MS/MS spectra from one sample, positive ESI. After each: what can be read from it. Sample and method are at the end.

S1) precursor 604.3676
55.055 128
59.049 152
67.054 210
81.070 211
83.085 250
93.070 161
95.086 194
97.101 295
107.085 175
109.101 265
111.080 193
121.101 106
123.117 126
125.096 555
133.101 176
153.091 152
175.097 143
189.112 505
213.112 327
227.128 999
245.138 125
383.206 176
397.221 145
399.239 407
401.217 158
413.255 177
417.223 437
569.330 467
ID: Likely formula C30H50O11 ([M+NH4]+, ion C30H54NO11+). It comes off at 6.0 min.
Peak assignments: 55.055 C4H7+ | 59.049 C3H7O+ | 67.054 C5H7+ | 81.070 C6H9+ | 83.085 C6H11+ | 93.070 C7H9+ | 95.086 C7H11+ | 97.101 C7H13+ | 107.085 C8H11+ | 109.101 C8H13+ | 111.080 C7H11O+ | 121.101 C9H13+ | 123.117 C9H15+ | 133.101 C10H13+ | 153.091 C9H13O2+ | 175.097 C8H15O4+ | 189.112 C9H17O4+ | 213.112 C11H17O4+ | 227.128 C12H19O4+ | 245.138 C12H21O5+ | 383.206 C20H31O7+ | 397.221 C21H33O7+ | 399.239 C21H35O7+ | 401.217 C20H33O8+ | 413.255 C22H37O7+ | 569.330 C30H49O10+ (H2O + NH3 lost)

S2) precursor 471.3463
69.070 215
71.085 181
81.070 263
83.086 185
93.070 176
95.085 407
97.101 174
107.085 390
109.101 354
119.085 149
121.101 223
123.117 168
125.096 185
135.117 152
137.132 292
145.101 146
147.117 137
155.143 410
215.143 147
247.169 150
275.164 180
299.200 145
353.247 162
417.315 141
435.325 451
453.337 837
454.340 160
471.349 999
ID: Composition C30H47O4+; not identified further. It comes off at 6.1 min.
Peak assignments: 69.070 C5H9+ | 71.085 C5H11+ | 81.070 C6H9+ | 83.086 C6H11+ | 93.070 C7H9+ | 95.085 C7H11+ | 97.101 C7H13+ | 107.085 C8H11+ | 109.101 C8H13+ | 119.085 C9H11+ | 121.101 C9H13+ | 123.117 C9H15+ | 135.117 C10H15+ | 137.132 C10H17+ | 145.101 C11H13+ | 147.117 C11H15+ | 155.143 C10H19O+ | 215.143 C15H19O+ | 247.169 C16H23O2+ | 275.164 C17H23O3+ | 299.200 C20H27O2+ | 353.247 C24H33O2+ | 417.315 C30H41O+ (3 H2O lost) | 435.325 C30H43O2+ (2 H2O lost) | 453.337 C30H45O3+ (H2O lost) | 471.349 C30H47O4+ precursor

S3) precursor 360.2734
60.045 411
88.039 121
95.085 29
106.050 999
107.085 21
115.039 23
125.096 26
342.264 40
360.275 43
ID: Likely formula C19H37NO5 ([M+H]+, ion C19H38NO5+). It comes off at 6.1 min.
Chance of each structure for C19H37NO5 [M+H]+: O=C(CCCCCCCCCCCCCCCO)NC(CO)C(=O)O (in silico): 0.10 | 3-hydroxyhexadecanoyl serine, CCCCCCCCCCCCCC(O)CC(=O)NC(CO)C(=O)O (in silico): 0.04 | something else: 0.86
Peak assignments: 60.045 C2H6NO+ | 88.039 C3H6NO2+ | 106.050 C3H8NO3+ | 342.264 C19H36NO4+ (H2O lost) | 360.275 C19H38NO5+ precursor

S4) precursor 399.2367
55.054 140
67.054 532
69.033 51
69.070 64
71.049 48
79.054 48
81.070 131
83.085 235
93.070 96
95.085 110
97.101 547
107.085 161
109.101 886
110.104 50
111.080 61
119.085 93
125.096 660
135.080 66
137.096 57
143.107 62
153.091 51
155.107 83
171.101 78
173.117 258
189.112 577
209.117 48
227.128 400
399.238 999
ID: Composition C21H35O7+; not identified further. Possibly formed in the source. It comes off at 6.2 min.
Peak assignments: 55.054 C4H7+ | 67.054 C5H7+ | 69.033 C4H5O+ | 69.070 C5H9+ | 71.049 C4H7O+ | 79.054 C6H7+ | 81.070 C6H9+ | 83.085 C6H11+ | 93.070 C7H9+ | 95.085 C7H11+ | 97.101 C7H13+ | 107.085 C8H11+ | 109.101 C8H13+ | 111.080 C7H11O+ | 119.085 C9H11+ | 135.080 C9H11O+ | 137.096 C9H13O+ | 143.107 C8H15O2+ | 153.091 C9H13O2+ | 155.107 C9H15O2+ | 171.101 C9H15O3+ | 173.117 C9H17O3+ | 189.112 C9H17O4+ | 209.117 C12H17O3+ | 227.128 C12H19O4+ | 399.238 C21H35O7+ precursor

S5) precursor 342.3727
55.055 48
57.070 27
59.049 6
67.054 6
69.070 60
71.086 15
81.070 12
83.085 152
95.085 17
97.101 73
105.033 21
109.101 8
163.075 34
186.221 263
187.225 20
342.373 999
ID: Composition C22H48NO+; not identified further. It comes off at 6.3 min.
Peak assignments: 55.055 C4H7+ | 57.070 C4H9+ | 69.070 C5H9+ | 71.086 C5H11+ | 81.070 C6H9+ | 83.085 C6H11+ | 95.085 C7H11+ | 97.101 C7H13+ | 186.221 C12H28N+ | 342.373 C22H48NO+ precursor

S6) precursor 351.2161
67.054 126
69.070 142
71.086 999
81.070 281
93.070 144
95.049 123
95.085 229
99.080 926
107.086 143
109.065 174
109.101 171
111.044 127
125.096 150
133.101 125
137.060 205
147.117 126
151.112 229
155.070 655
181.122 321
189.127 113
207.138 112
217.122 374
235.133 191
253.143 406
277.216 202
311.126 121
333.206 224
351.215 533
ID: Best ion formula, uncertain: C20H31O5+. It comes off at 6.4 min.
Peak assignments: 67.054 C5H7+ | 69.070 C5H9+ | 71.086 C5H11+ | 81.070 C6H9+ | 93.070 C7H9+ | 95.049 C6H7O+ | 95.085 C7H11+ | 99.080 C6H11O+ | 107.086 C8H11+ | 109.065 C7H9O+ | 109.101 C8H13+ | 111.044 C6H7O2+ | 133.101 C10H13+ | 137.060 C8H9O2+ | 147.117 C11H15+ | 151.112 C10H15O+ | 155.070 C8H11O3+ | 181.122 C11H17O2+ | 189.127 C13H17O+ | 207.138 C13H19O2+ | 217.122 C14H17O2+ | 235.133 C14H19O3+ | 253.143 C14H21O4+ (C6H10O lost) | 277.216 C18H29O2+ (C2H2O3 lost) | 333.206 C20H29O4+ (H2O lost) | 351.215 C20H31O5+ precursor

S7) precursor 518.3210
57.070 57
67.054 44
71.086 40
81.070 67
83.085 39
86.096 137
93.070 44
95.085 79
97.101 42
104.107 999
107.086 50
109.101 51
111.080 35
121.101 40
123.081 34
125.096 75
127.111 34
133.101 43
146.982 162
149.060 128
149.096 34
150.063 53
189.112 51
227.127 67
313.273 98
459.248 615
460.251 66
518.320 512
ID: Level 3: C24H50NO7P | [M+Na]+ | LPC 16:0 or isomer. It comes off at 6.5 min.
Peak assignments: 57.070 C4H9+ | 67.054 C5H7+ | 71.086 C5H11+ | 81.070 C6H9+ | 83.085 C6H11+ | 86.096 C5H12N+ | 93.070 C7H9+ | 95.085 C7H11+ | 97.101 C7H13+ | 104.107 C5H14NO+ | 107.086 C8H11+ | 109.101 C8H13+ | 121.101 C9H13+ | 146.982 C2H5NaO4P+ | 313.273 C19H37O3+ | 459.248 C21H41NaO7P+ (C3H9N lost) | 518.320 C24H50NNaO7P+ precursor

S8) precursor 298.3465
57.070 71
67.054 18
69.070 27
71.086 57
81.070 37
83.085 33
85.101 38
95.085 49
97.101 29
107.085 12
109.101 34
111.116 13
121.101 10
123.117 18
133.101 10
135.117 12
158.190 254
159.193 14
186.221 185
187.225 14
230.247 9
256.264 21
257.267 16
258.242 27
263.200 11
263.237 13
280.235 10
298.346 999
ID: Composition C20H44N+; not identified further. It comes off at 6.5 min.
Peak assignments: 57.070 C4H9+ | 69.070 C5H9+ | 71.086 C5H11+ | 83.085 C6H11+ | 85.101 C6H13+ | 97.101 C7H13+ | 111.116 C8H15+ | 158.190 C10H24N+ | 186.221 C12H28N+ | 298.346 C20H44N+ precursor

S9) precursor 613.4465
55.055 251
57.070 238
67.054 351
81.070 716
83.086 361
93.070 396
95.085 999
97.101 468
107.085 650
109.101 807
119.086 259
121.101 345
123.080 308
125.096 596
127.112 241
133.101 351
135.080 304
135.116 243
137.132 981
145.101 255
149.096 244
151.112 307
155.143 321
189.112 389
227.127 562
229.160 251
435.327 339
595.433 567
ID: Best ion formula, uncertain: C38H61O6+. It comes off at 6.5 min.
Peak assignments: 55.055 C4H7+ | 57.070 C4H9+ | 67.054 C5H7+ | 81.070 C6H9+ | 83.086 C6H11+ | 93.070 C7H9+ | 95.085 C7H11+ | 97.101 C7H13+ | 107.085 C8H11+ | 109.101 C8H13+ | 119.086 C9H11+ | 121.101 C9H13+ | 123.080 C8H11O+ | 127.112 C8H15O+ | 133.101 C10H13+ | 135.080 C9H11O+ | 135.116 C10H15+ | 137.132 C10H17+ | 145.101 C11H13+ | 149.096 C10H13O+ | 151.112 C10H15O+ | 155.143 C10H19O+ | 189.112 C9H17O4+ | 435.327 C30H43O2+

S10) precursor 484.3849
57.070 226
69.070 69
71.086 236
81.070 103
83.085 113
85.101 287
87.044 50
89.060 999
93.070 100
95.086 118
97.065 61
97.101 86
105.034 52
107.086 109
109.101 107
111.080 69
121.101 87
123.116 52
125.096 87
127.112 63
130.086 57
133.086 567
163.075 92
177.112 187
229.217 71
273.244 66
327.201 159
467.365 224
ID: Likely formula C24H50O8 ([M+NH4]+, ion C24H54NO8+). It comes off at 6.5 min.
Chance of each structure for C24H50O8 [M+NH4]+: CCCCCCCCCCOCCOCCOCCOCCOCCOCCOCCO: 0.50 | something else: 0.50
Peak assignments: 57.070 C4H9+ | 69.070 C5H9+ | 71.086 C5H11+ | 81.070 C6H9+ | 83.085 C6H11+ | 85.101 C6H13+ | 87.044 C4H7O2+ | 89.060 C4H9O2+ | 93.070 C7H9+ | 95.086 C7H11+ | 97.065 C6H9O+ | 97.101 C7H13+ | 105.034 C7H5O+ | 107.086 C8H11+ | 109.101 C8H13+ | 111.080 C7H11O+ | 121.101 C9H13+ | 123.116 C9H15+ | 127.112 C8H15O+ | 133.086 C6H13O3+ | 163.075 C10H11O2+ | 177.112 C8H17O4+ | 229.217 C14H29O2+ | 327.201 C14H31O8+

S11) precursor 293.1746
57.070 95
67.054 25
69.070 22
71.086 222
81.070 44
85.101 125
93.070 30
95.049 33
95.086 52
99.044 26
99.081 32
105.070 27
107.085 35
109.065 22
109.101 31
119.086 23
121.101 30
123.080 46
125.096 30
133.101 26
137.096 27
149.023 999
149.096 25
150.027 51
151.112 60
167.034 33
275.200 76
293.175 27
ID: Likely formula C17H24O4 ([M+H]+, ion C17H25O4+). Class: Benzene and substituted derivatives. It comes off at 6.6 min.
Peak assignments: 57.070 C4H9+ | 71.086 C5H11+ | 81.070 C6H9+ | 85.101 C6H13+ | 95.086 C7H11+ | 123.080 C8H11O+ | 149.023 C8H5O3+ | 151.112 C10H15O+ | 293.175 C17H25O4+ precursor

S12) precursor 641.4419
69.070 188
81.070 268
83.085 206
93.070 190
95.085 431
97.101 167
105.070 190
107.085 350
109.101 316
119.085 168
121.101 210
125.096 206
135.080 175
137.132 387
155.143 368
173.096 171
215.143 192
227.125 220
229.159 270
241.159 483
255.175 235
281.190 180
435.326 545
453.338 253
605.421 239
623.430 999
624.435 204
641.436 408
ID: C39H61O7+ fits the precursor and fragments; [M+H]+ of C39H60O7. Structure not assigned. It comes off at 6.6 min.
Peak assignments: 69.070 C5H9+ | 81.070 C6H9+ | 83.085 C6H11+ | 93.070 C7H9+ | 95.085 C7H11+ | 97.101 C7H13+ | 105.070 C8H9+ | 107.085 C8H11+ | 109.101 C8H13+ | 119.085 C9H11+ | 121.101 C9H13+ | 135.080 C9H11O+ | 137.132 C10H17+ | 155.143 C10H19O+ | 173.096 C12H13O+ | 215.143 C15H19O+ | 229.159 C16H21O+ | 241.159 C17H21O+ | 255.175 C18H23O+ | 281.190 C20H25O+ | 435.326 C30H43O2+ | 605.421 C39H57O5+ (2 H2O lost) | 623.430 C39H59O6+ (H2O lost) | 641.436 C39H61O7+ precursor

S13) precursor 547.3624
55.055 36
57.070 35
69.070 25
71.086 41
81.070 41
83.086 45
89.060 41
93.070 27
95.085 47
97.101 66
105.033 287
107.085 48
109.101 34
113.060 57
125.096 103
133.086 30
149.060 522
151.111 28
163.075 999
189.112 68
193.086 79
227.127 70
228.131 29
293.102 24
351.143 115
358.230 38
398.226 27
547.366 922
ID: Formula only (level 4): ion C32H51O7+; adduct uncertain. It comes off at 6.7 min.
Peak assignments: 71.086 C5H11+ | 81.070 C6H9+ | 83.086 C6H11+ | 95.085 C7H11+ | 97.101 C7H13+ | 105.033 C7H5O+ | 107.085 C8H11+ | 113.060 C6H9O2+ | 149.060 C9H9O2+ | 163.075 C10H11O2+ | 189.112 C9H17O4+ | 193.086 C11H13O3+ | 227.127 C12H19O4+ | 351.143 C18H23O7+ | 547.366 C32H51O7+ precursor

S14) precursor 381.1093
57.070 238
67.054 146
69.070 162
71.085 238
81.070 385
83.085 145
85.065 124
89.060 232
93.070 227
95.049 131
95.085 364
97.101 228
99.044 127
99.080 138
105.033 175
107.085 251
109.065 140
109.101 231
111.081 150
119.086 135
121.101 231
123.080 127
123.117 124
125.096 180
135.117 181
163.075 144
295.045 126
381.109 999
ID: Formula only (level 4): C20H22O5, [M+K]+. It comes off at 6.7 min.
Peak assignments: 57.070 C4H9+ | 67.054 C5H7+ | 69.070 C5H9+ | 71.085 C5H11+ | 81.070 C6H9+ | 83.085 C6H11+ | 85.065 C5H9O+ | 93.070 C7H9+ | 95.049 C6H7O+ | 95.085 C7H11+ | 97.101 C7H13+ | 99.044 C5H7O2+ | 99.080 C6H11O+ | 105.033 C7H5O+ | 107.085 C8H11+ | 109.065 C7H9O+ | 109.101 C8H13+ | 111.081 C7H11O+ | 119.086 C9H11+ | 121.101 C9H13+ | 123.080 C8H11O+ | 123.117 C9H15+ | 135.117 C10H15+ | 163.075 C10H11O2+ | 381.109 C20H22KO5+ precursor

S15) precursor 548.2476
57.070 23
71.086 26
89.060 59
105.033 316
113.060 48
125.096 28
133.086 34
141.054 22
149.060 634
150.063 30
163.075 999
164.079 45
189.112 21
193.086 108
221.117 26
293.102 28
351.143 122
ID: Likely formula C28H34O10 ([M+NH4]+, ion C28H38NO10+). Class: Benzene and substituted derivatives. It comes off at 6.7 min.
Peak assignments: 89.060 C4H9O2+ | 105.033 C7H5O+ | 113.060 C6H9O2+ | 149.060 C9H9O2+ | 163.075 C10H11O2+ | 193.086 C11H13O3+ | 351.143 C18H23O7+

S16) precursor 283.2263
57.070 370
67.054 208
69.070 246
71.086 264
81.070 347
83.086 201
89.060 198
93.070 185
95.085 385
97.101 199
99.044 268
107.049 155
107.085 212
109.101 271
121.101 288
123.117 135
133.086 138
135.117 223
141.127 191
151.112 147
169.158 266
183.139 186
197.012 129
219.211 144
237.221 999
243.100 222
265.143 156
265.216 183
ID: Composition C17H31O3+; not identified further. It comes off at 6.8 min.
Peak assignments: 57.070 C4H9+ | 67.054 C5H7+ | 69.070 C5H9+ | 71.086 C5H11+ | 81.070 C6H9+ | 83.086 C6H11+ | 93.070 C7H9+ | 95.085 C7H11+ | 97.101 C7H13+ | 99.044 C5H7O2+ | 107.049 C7H7O+ | 107.085 C8H11+ | 109.101 C8H13+ | 121.101 C9H13+ | 123.117 C9H15+ | 135.117 C10H15+ | 141.127 C9H17O+ | 151.112 C10H15O+ | 169.158 C11H21O+ | 183.139 C11H19O2+ | 219.211 C16H27+ (CH2O2 + H2O lost) | 237.221 C16H29O+ (CH2O2 lost) | 265.216 C17H29O2+ (H2O lost)

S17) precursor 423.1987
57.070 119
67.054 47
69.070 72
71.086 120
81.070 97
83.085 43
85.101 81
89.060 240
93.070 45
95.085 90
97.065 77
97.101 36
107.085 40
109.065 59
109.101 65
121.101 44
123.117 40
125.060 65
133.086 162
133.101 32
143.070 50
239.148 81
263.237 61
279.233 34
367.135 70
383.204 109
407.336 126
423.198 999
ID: Likely formula C20H32O8 ([M+Na]+, ion C20H32NaO8+). This ion alone may not settle the call. It comes off at 7.0 min.
Peak assignments: 57.070 C4H9+ | 67.054 C5H7+ | 69.070 C5H9+ | 71.086 C5H11+ | 81.070 C6H9+ | 83.085 C6H11+ | 85.101 C6H13+ | 89.060 C4H9O2+ | 93.070 C7H9+ | 95.085 C7H11+ | 97.065 C6H9O+ | 97.101 C7H13+ | 107.085 C8H11+ | 109.065 C7H9O+ | 109.101 C8H13+ | 121.101 C9H13+ | 123.117 C9H15+ | 125.060 C7H9O2+ | 133.086 C6H13O3+ | 133.101 C10H13+ | 143.070 C7H11O3+ | 239.148 C10H23O6+ | 367.135 C16H24NaO8+ (C4H8 lost) | 423.198 C20H32NaO8+ precursor

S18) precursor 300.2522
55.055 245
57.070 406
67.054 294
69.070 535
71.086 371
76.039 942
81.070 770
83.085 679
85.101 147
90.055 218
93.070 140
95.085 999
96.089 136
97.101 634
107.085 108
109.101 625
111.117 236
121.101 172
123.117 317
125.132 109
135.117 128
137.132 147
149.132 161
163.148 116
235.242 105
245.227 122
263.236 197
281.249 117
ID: Formula C17H33NO3, ion [M+H]+. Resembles Gly-C15:0 (CCCCCCCCCCCCCCC(=O)NCC(=O)O) but not peak for peak; possibly an isomer. Branching and double-bond position are not determined by this spectrum. It comes off at 7.1 min.
Peak assignments: 55.055 C4H7+ | 57.070 C4H9+ | 67.054 C5H7+ | 69.070 C5H9+ | 71.086 C5H11+ | 76.039 C2H6NO2+ | 81.070 C6H9+ | 83.085 C6H11+ | 85.101 C6H13+ | 93.070 C7H9+ | 95.085 C7H11+ | 97.101 C7H13+ | 109.101 C8H13+ | 123.117 C9H15+

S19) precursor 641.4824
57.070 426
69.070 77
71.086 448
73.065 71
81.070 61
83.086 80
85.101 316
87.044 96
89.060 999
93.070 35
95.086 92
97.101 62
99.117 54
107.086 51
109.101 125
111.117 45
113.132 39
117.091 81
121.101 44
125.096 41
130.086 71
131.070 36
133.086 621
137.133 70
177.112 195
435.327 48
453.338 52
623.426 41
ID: Likely formula C33H68O11 ([M+H]+, ion C33H69O11+). It comes off at 7.2 min.
Chance of each structure for C33H68O11 [M+H]+: C13-Alcohol-10-ethoxylate, CCCCCCCCCCCCCOCCOCCOCCOCCOCCOCCOCCOCCOCCOCCO: 0.30 | CC(C)CCCCCCCCCCOCCOCCOCCOCCOCCOCCOCCOCCOCCOCCO: 0.07 | something else: 0.63
Peak assignments: 57.070 C4H9+ | 69.070 C5H9+ | 71.086 C5H11+ | 73.065 C4H9O+ | 81.070 C6H9+ | 83.086 C6H11+ | 85.101 C6H13+ | 87.044 C4H7O2+ | 89.060 C4H9O2+ | 95.086 C7H11+ | 97.101 C7H13+ | 99.117 C7H15+ | 107.086 C8H11+ | 109.101 C8H13+ | 111.117 C8H15+ | 117.091 C6H13O2+ | 121.101 C9H13+ | 133.086 C6H13O3+ | 137.133 C10H17+ | 177.112 C8H17O4+

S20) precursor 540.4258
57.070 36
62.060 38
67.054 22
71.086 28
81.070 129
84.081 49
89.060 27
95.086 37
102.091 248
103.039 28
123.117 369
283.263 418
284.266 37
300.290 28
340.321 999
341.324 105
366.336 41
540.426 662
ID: Likely formula C31H57NO6 ([M+H]+, ion C31H58NO6+). Class: Fatty Acyls. It comes off at 7.3 min.
Chance of each structure for C31H57NO6 [M+H]+: CCCCCCCCCCCCCCCC(=O)OCCN1C(C)(C)CC(OC(=O)CCC(=O)O)CC1(C)C (in silico): 0.23 | something else: 0.77
Peak assignments: 81.070 C6H9+ | 84.081 C5H10N+ | 102.091 C5H12NO+ | 123.117 C9H15+ | 283.263 C18H35O2+ | 340.321 C21H42NO2+ | 366.336 C23H44NO2+ | 540.426 C31H58NO6+ precursor

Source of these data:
Source given for the study: built environment
MS platform: Q Exactive
Study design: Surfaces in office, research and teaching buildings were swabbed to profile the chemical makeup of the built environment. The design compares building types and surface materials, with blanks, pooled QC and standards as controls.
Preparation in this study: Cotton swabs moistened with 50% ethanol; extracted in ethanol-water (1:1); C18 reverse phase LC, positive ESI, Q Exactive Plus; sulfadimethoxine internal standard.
Run details: extract: 50% ethanol; setting: office building; method: C18 positive ESI Q Exactive Plus; material: metal surface swab; surface location: building_door_handle
Dataset: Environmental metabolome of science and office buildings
